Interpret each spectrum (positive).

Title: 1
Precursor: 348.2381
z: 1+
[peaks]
- 55.0547,"56" = C4H7+
- 81.0700,"41" = C6H9+
- 83.0857,"102" = C6H11+
- 97.1012,"306" = C7H13+
- 107.0856,"77" = C8H11+
- 125.0961,"534"
- 135.0806,"57" = C9H11O+
- 143.1067,"119" = C8H15O2+
- 153.0911,"51" = C9H13O2+
- 171.1017,"184" = C9H15O3+
- 189.1122,"1000" = C9H17O4+
- 225.0435,"60"
- 269.0330,"60"
- 307.0486,"69"
- 313.2004,"130" = C17H29O5+ (H2O + NH3 lost)
- 325.0597,"43"
Interpretation: Likely formula C17H30O6 ([M+NH4]+, ion C17H34NO6+). It comes off at 4.4 min.

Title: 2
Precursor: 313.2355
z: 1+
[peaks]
- 55.0548,"174" = C4H7+
- 57.0704,"48" = C4H9+
- 67.0547,"122" = C5H7+
- 69.0338,"50" = C4H5O+
- 69.0702,"75" = C5H9+
- 71.0859,"67" = C5H11+
- 79.0544,"84" = C6H7+
- 81.0701,"240" = C6H9+
- 83.0493,"74" = C5H7O+
- 83.0857,"254" = C6H11+
- 93.0699,"109" = C7H9+
- 95.0856,"175" = C7H11+
- 97.1013,"668" = C7H13+
- 99.0804,"68" = C6H11O+
- 107.0856,"261" = C8H11+
- 109.0648,"48" = C7H9O+
- 109.1012,"130" = C8H13+
- 111.0805,"53" = C7H11O+
- 113.0960,"59" = C7H13O+
- 119.0859,"58" = C9H11+
- 121.1014,"118"
- 123.0802,"55"
- 123.1164,"49" = C9H15+
- 125.0962,"1000"
- 133.1011,"91" = C10H13+
- 135.0804,"84" = C9H11O+
- 135.1168,"52" = C10H15+
- 137.0962,"61" = C9H13O+
- 143.1068,"93"
- 147.1167,"52" = C11H15+
- 149.0234,"83"
- 153.0913,"94"
- 171.1016,"115"
- 189.1122,"633" = C9H17O4+
- 277.1795,"90"
- 277.2157,"110" = C18H29O2+ (2 H2O lost)
Interpretation: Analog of FA 18:2;O; mass difference +15.9949, +O. Formula C18H32O4, [M+H]+. The formula is firmer than the structure. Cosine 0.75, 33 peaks. It comes off at 4.4 min.

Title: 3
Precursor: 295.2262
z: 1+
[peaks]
- 57.0704,"143" = C4H9+
- 67.0546,"232" = C5H7+
- 69.0702,"422" = C5H9+
- 71.0495,"163" = C4H7O+
- 71.0859,"222" = C5H11+
- 79.0542,"146" = C6H7+
- 81.0701,"534" = C6H9+
- 83.0858,"241" = C6H11+
- 85.0650,"146" = C5H9O+
- 93.0700,"423" = C7H9+
- 95.0856,"645" = C7H11+
- 97.1014,"171" = C7H13+
- 99.0442,"206" = C5H7O2+
- 99.0805,"216" = C6H11O+
- 105.0700,"172" = C8H9+
- 107.0492,"382" = C7H7O+
- 107.0856,"519" = C8H11+
- 109.0647,"166" = C7H9O+
- 109.1013,"340" = C8H13+
- 119.0856,"226" = C9H11+
- 121.1012,"738"
- 123.0805,"384"
- 125.0961,"348"
- 133.1012,"214" = C10H13+
- 135.1168,"302" = C10H15+
- 137.0961,"219" = C9H13O+
- 137.1327,"154" = C10H17+
- 145.1012,"153" = C11H13+
- 147.1170,"168" = C11H15+
- 149.1326,"290" = C11H17+
- 159.1170,"146" = C12H15+
- 171.1381,"805" = C10H19O2+
- 172.1413,"196"
- 177.1638,"1000" = C13H21+
- 277.2157,"419" = C18H29O2+ (H2O lost)
- 295.2263,"269" = C18H31O3+ precursor
Interpretation: The ion is C18H31O3+. It comes off at 4.5 min.

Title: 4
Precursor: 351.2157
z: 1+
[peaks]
- 67.0547,"52" = C5H7+
- 71.0496,"52" = C4H7O+
- 71.0859,"108" = C5H11+
- 81.0701,"90" = C6H9+
- 83.0858,"55" = C6H11+
- 85.0650,"52" = C5H9O+
- 93.0701,"73" = C7H9+
- 95.0493,"56" = C6H7O+
- 95.0857,"134" = C7H11+
- 99.0441,"83" = C5H7O2+
- 99.0806,"120" = C6H11O+
- 105.0701,"56" = C8H9+
- 107.0857,"128" = C8H11+
- 109.0651,"72" = C7H9O+
- 109.1012,"96" = C8H13+
- 111.0808,"48" = C7H11O+
- 119.0856,"52" = C9H11+
- 121.1011,"59"
- 123.0806,"69"
- 125.0962,"104"
- 133.1015,"58" = C10H13+
- 135.0806,"53" = C9H11O+
- 135.1170,"47" = C10H15+
- 137.0962,"52" = C9H13O+
- 139.1120,"64" = C9H15O+
- 145.1016,"53" = C11H13+
- 149.0960,"58" = C10H13O+
- 151.1121,"47" = C10H15O+
- 163.1124,"60" = C11H15O+
- 167.1068,"98" = C10H15O2+
- 209.0788,"48"
- 287.2013,"80" = C19H27O2+ (CH2O2 + H2O lost)
- 291.1939,"69" = C18H27O3+ (C2H4O2 lost)
- 315.1978,"57"
- 333.2037,"93"
- 351.2158,"1000" = C20H31O5+ precursor
Interpretation: Tentative composition C20H31O5+. It comes off at 4.5 min.

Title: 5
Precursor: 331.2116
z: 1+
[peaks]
- 55.0548,"81" = C4H7+
- 67.0546,"44" = C5H7+
- 81.0701,"47" = C6H9+
- 83.0857,"126" = C6H11+
- 97.1013,"509" = C7H13+
- 107.0856,"131" = C8H11+
- 125.0962,"791"
- 135.0805,"54" = C9H11O+
- 143.1068,"138" = C8H15O2+
- 153.0911,"88" = C9H13O2+
- 171.1017,"189" = C9H15O3+
- 189.1122,"1000" = C9H17O4+
- 190.1154,"44"
- 279.1949,"43"
Interpretation: Likely formula C17H30O6 ([M+H]+, ion C17H31O6+). It comes off at 4.4 min.
Candidates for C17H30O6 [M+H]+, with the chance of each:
  O=C(O)CCCCCCCOC(=O)CCCCCCCC(=O)O (in silico), p=0.10
  other, p=0.90

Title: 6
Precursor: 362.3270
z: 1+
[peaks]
- 57.0704,"26" = C4H9+
- 70.0654,"52" = C4H8N+
- 88.0758,"88" = C4H10NO+
- 102.0914,"68" = C5H12NO+
- 146.1176,"23" = C7H16NO2+
- 256.2633,"551" = C16H34NO+
- 257.2669,"34"
- 300.2891,"180" = C18H38NO2+ (C2H6O2 lost)
- 344.3160,"46" = C20H42NO3+ (H2O lost)
- 362.3268,"1000" = C20H44NO4+ precursor
Interpretation: Likely formula C20H43NO4 ([M+H]+, ion C20H44NO4+). It comes off at 4.5 min.
Candidates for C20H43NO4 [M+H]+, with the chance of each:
  CCCCCCCCCCCCN(CCO)CCOCCOCCO (in silico), p=0.15
  CCCCCCCCCCCCN(CCOCCO)CCOCCO, p=0.06
  other, p=0.79

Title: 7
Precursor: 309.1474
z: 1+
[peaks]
- 91.0542,"143" = C7H7+
- 93.0699,"114" = C7H9+
- 99.0804,"87" = C6H11O+
- 105.0699,"216" = C8H9+
- 107.0491,"600" = C7H7O+
- 117.0699,"117" = C9H9+
- 119.0492,"89" = C8H7O+
- 121.0649,"102" = C8H9O+
- 129.0699,"107" = C10H9+
- 130.0412,"101" = C9H6O+•
- 131.0492,"192" = C9H7O+
- 131.0856,"126" = C10H11+
- 133.0648,"655" = C9H9O+
- 137.0597,"811" = C8H9O2+
- 147.0441,"265" = C9H7O2+
- 147.0804,"306" = C10H11O+
- 149.0597,"93" = C9H9O2+
- 157.0649,"166" = C11H9O+
- 157.1012,"98" = C12H13+
- 161.0598,"490" = C10H9O2+
- 162.0676,"838" = C10H10O2+•
- 163.0755,"193" = C10H11O2+
- 171.0804,"125" = C12H11O+
- 175.0752,"127" = C11H11O2+
- 185.0961,"262" = C13H13O+
- 187.0755,"84" = C12H11O2+
- 201.0909,"96" = C13H13O2+
- 207.0807,"140" = C15H11O+
- 229.0860,"229" = C14H13O3+ (C6H8 lost)
- 235.0754,"562" = C16H11O2+ (C4H10O lost)
- 249.1274,"169" = C18H17O+ (C2H4O2 lost)
- 255.1015,"205" = C16H15O3+ (C4H6 lost)
- 267.1014,"276" = C17H15O3+ (C3H6 lost)
- 277.1218,"232" = C19H17O2+ (CH4O lost)
- 291.1948,"142"
- 309.1474,"1000" = C20H21O3+ precursor
Interpretation: The ion is C20H21O3+. It comes off at 4.5 min.

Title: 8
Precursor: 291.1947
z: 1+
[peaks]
- 57.0704,"543" = C4H9+
- 67.0545,"252" = C5H7+
- 69.0701,"229" = C5H9+
- 71.0495,"248" = C4H7O+
- 71.0859,"614" = C5H11+
- 81.0701,"392" = C6H9+
- 85.0650,"586" = C5H9O+
- 93.0701,"344" = C7H9+
- 95.0490,"334" = C6H7O+
- 95.0856,"341" = C7H11+
- 99.0442,"237" = C5H7O2+
- 99.0805,"558" = C6H11O+
- 105.0700,"230" = C8H9+
- 107.0492,"237" = C7H7O+
- 107.0856,"443" = C8H11+
- 109.0648,"308" = C7H9O+
- 109.1012,"349" = C8H13+
- 121.1012,"296"
- 123.0803,"239"
- 125.0961,"382"
- 133.1014,"297" = C10H13+
- 135.0805,"391" = C9H11O+
- 137.0963,"349" = C9H13O+
- 143.1071,"219" = C8H15O2+
- 145.1014,"276" = C11H13+
- 147.1170,"223" = C11H15+
- 151.1119,"273" = C10H15O+
- 163.1117,"397" = C11H15O+
- 175.1118,"290" = C12H15O+
- 193.1226,"293" = C12H17O2+ (C6H10O lost)
- 205.1231,"256" = C13H17O2+ (C5H10O lost)
- 233.1539,"428" = C15H21O2+ (C3H6O lost)
- 242.2481,"464"
- 245.1898,"447" = C17H25O+ (CH2O2 lost)
- 273.1845,"639" = C18H25O2+ (H2O lost)
- 291.1949,"1000" = C18H27O3+ precursor
Interpretation: The ion is C18H27O3+. It comes off at 4.4 min.

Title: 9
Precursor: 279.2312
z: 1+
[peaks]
- 57.0704,"208" = C4H9+
- 67.0546,"538" = C5H7+
- 69.0702,"343" = C5H9+
- 71.0859,"237" = C5H11+
- 79.0544,"181" = C6H7+
- 81.0701,"950" = C6H9+
- 83.0857,"161" = C6H11+
- 93.0700,"476" = C7H9+
- 95.0855,"1000" = C7H11+
- 97.0647,"151" = C6H9O+
- 97.1013,"158" = C7H13+
- 99.0805,"219" = C6H11O+
- 105.0700,"193" = C8H9+
- 107.0856,"446" = C8H11+
- 109.1013,"563" = C8H13+
- 119.0854,"261" = C9H11+
- 121.1012,"613"
- 123.0804,"173"
- 123.1167,"281" = C9H15+
- 125.0599,"209" = C7H9O2+
- 125.0963,"157"
- 131.0853,"148" = C10H11+
- 133.1011,"295" = C10H13+
- 135.1168,"382" = C10H15+
- 145.1012,"186" = C11H13+
- 147.1168,"237" = C11H15+
- 149.0235,"146"
- 149.0961,"162" = C10H13O+
- 149.1327,"210" = C11H17+
- 151.1119,"225" = C10H15O+
- 159.1169,"163"
- 173.1326,"152"
- 175.1484,"349" = C13H19+
- 243.2111,"168" = C18H27+ (2 H2O lost)
- 261.1848,"190"
- 279.2315,"567" = C18H31O2+ precursor
Interpretation: The ion is C18H31O2+. It comes off at 4.5 min.

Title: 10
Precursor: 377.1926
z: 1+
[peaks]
- 69.0703,"56" = C5H9+
- 71.0495,"56" = C4H7O+
- 81.0701,"88" = C6H9+
- 85.0649,"94" = C5H9O+
- 93.0701,"98" = C7H9+
- 95.0855,"124" = C7H11+
- 97.1010,"60" = C7H13+
- 99.0440,"85" = C5H7O2+
- 99.0805,"106" = C6H11O+
- 105.0700,"57" = C8H9+
- 107.0856,"123" = C8H11+
- 109.0649,"74" = C7H9O+
- 109.1012,"78" = C8H13+
- 111.0806,"81" = C7H11O+
- 119.0857,"87" = C9H11+
- 121.1015,"110"
- 123.0806,"96"
- 125.0960,"130"
- 127.0757,"69" = C7H11O2+
- 127.1116,"89" = C8H15O+
- 131.0856,"65" = C10H11+
- 133.1011,"83" = C10H13+
- 135.0802,"64" = C9H11O+
- 137.0964,"54" = C9H13O+
- 145.1013,"58" = C11H13+
- 149.0965,"98" = C10H13O+
- 153.0910,"55" = C9H13O2+
- 155.1070,"122" = C9H15O2+
- 163.1118,"69" = C11H15O+
- 167.1070,"99" = C10H15O2+
- 189.0889,"79" = C10H14NaO2+
- 195.1018,"55" = C11H15O3+
- 211.0942,"161" = C9H16NaO4+
- 213.1122,"59" = C11H17O4+
- 341.1967,"74" = C18H29O6+ (CHNa lost)
- 377.1935,"1000" = C19H30NaO6+ precursor
Interpretation: The ion is C19H30NaO6+. This ion alone may not settle the call. It comes off at 4.4 min.

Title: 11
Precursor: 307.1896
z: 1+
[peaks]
- 55.0548,"79" = C4H7+
- 57.0704,"142" = C4H9+
- 59.0496,"215" = C3H7O+
- 67.0546,"173" = C5H7+
- 79.0545,"86" = C6H7+
- 81.0701,"95" = C6H9+
- 85.0649,"130" = C5H9O+
- 93.0699,"115" = C7H9+
- 95.0856,"91" = C7H11+
- 97.0649,"93" = C6H9O+
- 97.1012,"87" = C7H13+
- 105.0699,"68" = C8H9+
- 107.0491,"100" = C7H7O+
- 107.0856,"209" = C8H11+
- 109.1011,"186" = C8H13+
- 123.0806,"92"
- 125.0962,"121"
- 135.0804,"113" = C9H11O+
- 149.0963,"92" = C10H13O+
- 153.0909,"74" = C9H13O2+
- 163.0755,"599" = C10H11O2+
- 163.1118,"147" = C11H15O+
- 165.0909,"72" = C10H13O2+
- 171.1019,"142" = C9H15O3+
- 175.1120,"72" = C12H15O+
- 182.1174,"79"
- 191.1066,"119" = C12H15O2+
- 205.1225,"1000" = C13H17O2+
- 225.0434,"101"
- 243.1742,"79" = C17H23O+ (CH2O2 + H2O lost)
- 261.1851,"111" = C17H25O2+ (CH2O2 lost)
- 269.0325,"75"
- 271.1691,"89" = C18H23O2+ (2 H2O lost)
- 289.1793,"763" = C18H25O3+ (H2O lost)
- 290.1823,"70"
- 307.1888,"262" = C18H27O4+ precursor
Interpretation: The ion is C18H27O4+. It comes off at 4.4 min.

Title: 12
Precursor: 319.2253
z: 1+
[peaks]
- 57.0704,"75" = C4H9+
- 67.0546,"66" = C5H7+
- 69.0702,"122" = C5H9+
- 81.0700,"127" = C6H9+
- 83.0857,"82" = C6H11+
- 85.0649,"120" = C5H9O+
- 93.0699,"83" = C7H9+
- 95.0856,"140" = C7H11+
- 97.1013,"65" = C7H13+
- 105.0699,"92" = C8H9+
- 107.0856,"143" = C8H11+
- 109.1012,"404" = C8H13+
- 113.0960,"137" = C7H13O+
- 121.1012,"91"
- 123.1168,"360" = C9H15+
- 125.0961,"119"
- 131.0858,"61" = C10H11+
- 133.1011,"170" = C10H13+
- 135.1167,"70" = C10H15+
- 145.1013,"67" = C11H13+
- 147.1169,"255" = C11H15+
- 149.0962,"112" = C10H13O+
- 151.1119,"241" = C10H15O+
- 159.1168,"92" = C12H15+
- 163.1118,"148" = C11H15O+
- 173.1324,"114" = C13H17+
- 193.1224,"185" = C12H17O2+
- 199.1482,"189" = C15H19+
- 217.1233,"62" = C14H17O2+
- 245.2260,"89" = C18H29+ (C2H2O3 lost)
- 255.2107,"692" = C19H27+ (CH2O2 + H2O lost)
- 263.1642,"69" = C16H23O3+ (C4H8 lost)
- 273.2210,"1000" = C19H29O+ (CH2O2 lost)
- 274.2233,"63"
- 301.2160,"414" = C20H29O2+ (H2O lost)
- 319.2266,"411" = C20H31O3+ precursor
Interpretation: The ion is C20H31O3+. It comes off at 4.4 min.

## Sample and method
Source: Homo sapiens
Mass spectrometer: Q Exactive
Preparation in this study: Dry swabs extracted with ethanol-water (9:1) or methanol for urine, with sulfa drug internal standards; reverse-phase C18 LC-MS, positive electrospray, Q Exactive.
This injection: method: C18 positive ESI, Q Exactive; material: anal region; extract: ethanol-water (9:1); clinical group: healthy
Study: Amerindians UrbanizationGradient
MassIVE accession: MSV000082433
